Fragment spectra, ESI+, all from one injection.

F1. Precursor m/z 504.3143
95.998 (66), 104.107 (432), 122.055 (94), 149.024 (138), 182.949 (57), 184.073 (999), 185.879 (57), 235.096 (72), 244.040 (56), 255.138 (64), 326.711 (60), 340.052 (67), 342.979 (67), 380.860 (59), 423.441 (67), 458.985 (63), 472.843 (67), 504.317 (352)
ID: Unassigned. Retention 944 s.

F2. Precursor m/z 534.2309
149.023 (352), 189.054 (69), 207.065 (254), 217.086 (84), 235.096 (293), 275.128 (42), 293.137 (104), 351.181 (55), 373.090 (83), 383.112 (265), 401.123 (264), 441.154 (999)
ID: Likely formula C27H32O10 ([M+NH4]+, ion C27H36NO10+). Estimated probability 0.99. Retention 951 s.
Annotated peaks: 149.023: C8H5O3+ | 189.054: C11H9O3+ | 207.065: C11H11O4+ | 217.086: C13H13O3+ | 235.096: C13H15O4+ | 275.128: C16H19O4+ | 293.137: C16H21O5+ | 373.090: C19H17O8+ | 401.123: C21H21O8+ | 441.154: C24H25O8+ loss of C3H11NO2

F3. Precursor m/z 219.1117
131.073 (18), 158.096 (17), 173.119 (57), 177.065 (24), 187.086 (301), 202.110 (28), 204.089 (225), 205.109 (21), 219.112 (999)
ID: Likely formula C12H14N2O2 ([M+H]+, ion C12H15N2O2+). Estimated probability 0.95. Retention 951 s.
Annotated peaks: 158.096: C11H12N+ loss of CH3NO2 | 177.065: C9H9N2O2+ loss of C3H6 | 187.086: C11H11N2O+ loss of CH4O | 204.089: C11H12N2O2+• | 219.112: precursor
Candidates for C12H14N2O2 [M+H]+, with the chance of each: 0.31 2,2,4-trimethyl-6-nitro-1H-quinoline, CC1=CC(C)(C)Nc2ccc([N+](=O)[O-])cc21 | 0.21 2,2,4-trimethyl-7-nitro-1H-quinoline, CC1=CC(C)(C)Nc2cc([N+](=O)[O-])ccc21 | 0.06 1,3,3-trimethyl-2-methylidene-5-nitroindole, C=C1N(C)c2ccc([N+](=O)[O-])cc2C1(C)C | 0.42 none of these

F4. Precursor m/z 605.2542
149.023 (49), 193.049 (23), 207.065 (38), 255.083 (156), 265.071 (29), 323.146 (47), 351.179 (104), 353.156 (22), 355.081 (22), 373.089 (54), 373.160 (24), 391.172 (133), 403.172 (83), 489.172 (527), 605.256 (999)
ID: Likely formula C29H42O12 ([M+Na]+, ion C29H42NaO12+). Estimated probability 0.93. Retention 954 s.
Annotated peaks: 149.023: C8H5O3+ | 193.049: C10H9O4+ | 207.065: C11H11O4+ | 255.083: C10H16NaO6+ | 265.071: C13H13O6+ | 323.146: C15H24NaO6+ | 351.179: C19H27O6+ | 353.156: C16H26NaO7+ | 373.089: C17H18NaO8+ | 373.160: C19H26NaO6+ | 391.172: C19H28NaO7+ | 403.172: C20H28NaO7+ | 489.172: C23H30NaO10+ | 605.256: precursor

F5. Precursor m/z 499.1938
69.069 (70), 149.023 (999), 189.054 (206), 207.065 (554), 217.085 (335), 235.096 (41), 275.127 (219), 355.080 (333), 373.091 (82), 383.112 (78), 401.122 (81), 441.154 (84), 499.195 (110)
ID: Ion formula probably C27H31O9+. Estimated probability 0.84. Retention 955 s.
Annotated peaks: 69.069: C5H9+ | 149.023: C8H5O3+ | 189.054: C11H9O3+ | 207.065: C11H11O4+ | 217.085: C13H13O3+ | 235.096: C13H15O4+ | 275.127: C16H19O4+ | 355.080: C19H15O7+ | 373.091: C19H17O8+ | 383.112: C21H19O7+ | 401.122: C21H21O8+ loss of C6H10O | 441.154: C24H25O8+ loss of C3H6O | 499.195: precursor

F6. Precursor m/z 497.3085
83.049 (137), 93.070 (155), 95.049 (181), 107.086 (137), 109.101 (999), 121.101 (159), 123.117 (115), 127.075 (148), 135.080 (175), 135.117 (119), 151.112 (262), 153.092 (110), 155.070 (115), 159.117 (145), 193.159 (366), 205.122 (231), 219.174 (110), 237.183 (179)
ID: Composition C27H45O8+; not identified further. Estimated probability 0.95. Retention 961 s.
Annotated peaks: 83.049: C5H7O+ | 93.070: C7H9+ | 95.049: C6H7O+ | 107.086: C8H11+ | 109.101: C8H13+ | 121.101: C9H13+ | 123.117: C9H15+ | 127.075: C7H11O2+ | 135.080: C9H11O+ | 135.117: C10H15+ | 151.112: C10H15O+ | 155.070: C8H11O3+ | 159.117: C12H15+ | 193.159: C13H21O+ | 205.122: C13H17O2+ | 219.174: C15H23O+

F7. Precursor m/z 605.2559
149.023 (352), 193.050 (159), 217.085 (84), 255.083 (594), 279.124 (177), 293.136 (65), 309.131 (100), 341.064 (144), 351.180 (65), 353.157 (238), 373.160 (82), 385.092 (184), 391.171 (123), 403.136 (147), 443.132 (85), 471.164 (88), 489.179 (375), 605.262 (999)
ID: Unknown. Retention 968 s.

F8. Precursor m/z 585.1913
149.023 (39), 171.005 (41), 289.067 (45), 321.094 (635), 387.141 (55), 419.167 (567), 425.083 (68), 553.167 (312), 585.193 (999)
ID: Likely formula C28H34O12 ([M+Na]+, ion C28H34NaO12+). Estimated probability 0.96. Retention 971 s.
Annotated peaks: 149.023: C8H5O3+ | 289.067: C13H14NaO6+ | 321.094: C14H18NaO7+ | 387.141: C19H24NaO7+ | 419.167: C20H28NaO8+ | 425.083: C20H18NaO9+ | 553.167: C27H30NaO11+ loss of CH4O | 585.193: precursor

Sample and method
Source given for the study: environmental samples
MS platform: LTQ Orbitrap Elite
Study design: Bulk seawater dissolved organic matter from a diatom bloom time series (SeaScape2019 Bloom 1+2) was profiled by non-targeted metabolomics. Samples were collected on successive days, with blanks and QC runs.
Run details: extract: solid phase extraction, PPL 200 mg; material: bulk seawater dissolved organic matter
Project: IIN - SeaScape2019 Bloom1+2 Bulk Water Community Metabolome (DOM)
